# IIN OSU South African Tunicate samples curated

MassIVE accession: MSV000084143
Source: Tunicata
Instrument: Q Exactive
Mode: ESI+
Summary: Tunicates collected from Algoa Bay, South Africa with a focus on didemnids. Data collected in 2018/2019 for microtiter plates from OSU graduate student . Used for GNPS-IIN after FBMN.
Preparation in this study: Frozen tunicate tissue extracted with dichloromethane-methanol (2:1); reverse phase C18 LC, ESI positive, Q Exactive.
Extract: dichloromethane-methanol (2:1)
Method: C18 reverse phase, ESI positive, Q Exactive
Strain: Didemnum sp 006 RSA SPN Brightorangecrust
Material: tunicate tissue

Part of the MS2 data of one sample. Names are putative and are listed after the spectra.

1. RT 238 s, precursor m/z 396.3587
[79.0545,0.03] / [81.0701,0.03] C6H9+ / [83.9037,0.02] / [84.0808,0.02] / [93.0697,0.03] C7H9+ / [95.0853,0.02] / [112.0756,0.04] C6H10NO+ / [119.0856,0.03] / [142.1225,0.19] C8H16NO+ / [145.1012,0.03]
[147.0803,0.02] / [147.1156,0.02] / [151.0888,0.02] / [159.0801,0.02] / [163.1488,0.02] / [169.1011,0.03] C13H13+ / [198.1824,0.02] / [219.1755,0.03] / [238.2166,0.80] C15H28NO+ / [259.0897,0.02]
[340.1192,0.02] / [378.3492,0.03] / [379.3321,0.33] C23H43N2O2+ / [396.3585,1.00] C23H46N3O2+ precursor
2. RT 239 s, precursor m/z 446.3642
[81.0700,0.10] C6H9+ / [83.0855,0.04] C6H11+ / [91.0543,0.05] C7H7+ / [93.0700,0.16] C7H9+ / [95.0855,0.14] C7H11+ / [99.8958,0.02] / [105.0699,0.04] C8H9+ / [107.0853,0.10] C8H11+ / [109.1009,0.15] C8H13+ / [119.0855,0.05] C9H11+
[121.1013,0.07] C9H13+ / [123.1165,0.03] / [127.1117,0.06] C8H15O+ / [133.1018,0.05] C10H13+ / [135.1168,0.11] C10H15+ / [136.8369,0.03] / [147.1163,0.13] C11H15+ / [149.1325,0.10] C11H17+ / [161.1320,0.19] C12H17+ / [163.1483,0.10] C12H19+
[175.1481,0.10] C13H19+ / [177.1637,0.03] / [201.1640,0.04] C15H21+ / [255.2106,0.12] C19H27+ / [257.1992,0.05] / [257.2262,1.00] C19H29+ / [365.3207,0.05] C27H41+ / [383.3318,0.04] / [411.2717,0.04] / [411.3207,0.16]
[446.3632,0.71] C28H48NO3+ precursor
3. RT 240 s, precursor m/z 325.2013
[81.0700,0.07] C6H9+ / [91.0546,0.04] / [93.0700,0.07] C7H9+ / [95.0855,0.10] C7H11+ / [107.0855,0.17] C8H11+ / [109.0648,0.07] C7H9O+ / [109.1015,0.07] C8H13+ / [111.0439,0.04] C6H7O2+ / [119.0856,0.08] C9H11+ / [121.0647,0.04]
[121.1014,0.17] C9H13+ / [123.0804,0.09] C8H11O+ / [123.1166,0.04] C9H15+ / [133.1013,0.05] C10H13+ / [135.1163,0.06] C10H15+ / [137.0598,0.17] C8H9O2+ / [137.0959,0.06] C9H13O+ / [139.0754,0.14] C8H11O2+ / [141.0543,0.18] C7H9O3+ / [145.1010,0.05] C11H13+
[147.1170,0.04] C11H15+ / [163.1115,0.04] C11H15O+ / [165.0910,0.08] C10H13O2+ / [167.0702,0.15] C9H11O3+ / [169.0857,0.08] C9H13O3+ / [177.0911,0.05] C11H13O2+ / [203.1788,0.03] / [247.1695,0.07] C16H23O2+ / [263.2003,0.32] C17H27O2+ / [267.1599,0.04]
[275.1649,0.04] C17H23O3+ / [279.1955,0.38] C17H27O3+ / [280.2995,0.04] / [307.1549,0.05] / [307.1900,1.00] C18H27O4+ / [325.1992,0.14] C18H29O5+ precursor
4. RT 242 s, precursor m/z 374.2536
[90.9767,0.07] / [95.0856,0.04] C7H11+ / [107.0856,0.05] C8H11+ / [121.1008,0.05] C9H13+ / [201.1293,0.04] / [216.2307,0.04] / [220.9346,0.08] / [263.1998,0.31] C17H27O2+ / [279.1961,0.12] C17H27O3+ / [307.1905,1.00] C18H27O4+
[325.2008,0.47] C18H29O5+
5. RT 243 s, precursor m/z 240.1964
[111.0441,0.78] C6H7O2+ / [128.1433,0.12] C8H18N+ / [130.1590,1.00] C8H20N+ / [240.1962,0.10] C14H26NO2+ precursor

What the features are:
1 (396.3587): Composition C23H46N3O2+; not identified further. Confidence 0.99.
2 (446.3642): Composition C28H48NO3+; not identified further. Likely class: Steroids and steroid derivatives. Confidence 1.00.
3 (325.2013): Composition C18H29O5+; not identified further. Confidence 0.99.
4 (374.2536): C19H36NO6+; most likely C19H32O6 as [M+NH4]+. No structure assigned. Confidence 0.91.
5 (240.1964): C14H26NO2+; most likely C14H25NO2 as [M+H]+. No structure assigned.
Chance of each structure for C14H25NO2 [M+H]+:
- [5-[(octylamino)methyl]furan-2-yl]methanol, CCCCCCCCNCc1ccc(CO)o1: 0.45
- [5-[(dibutylamino)methyl]furan-2-yl]methanol, CCCCN(CCCC)Cc1ccc(CO)o1: 0.24
- [5-[[bis(2-methylpropyl)amino]methyl]furan-2-yl]methanol, CC(C)CN(Cc1ccc(CO)o1)CC(C)C: 0.04
- none of these: 0.27
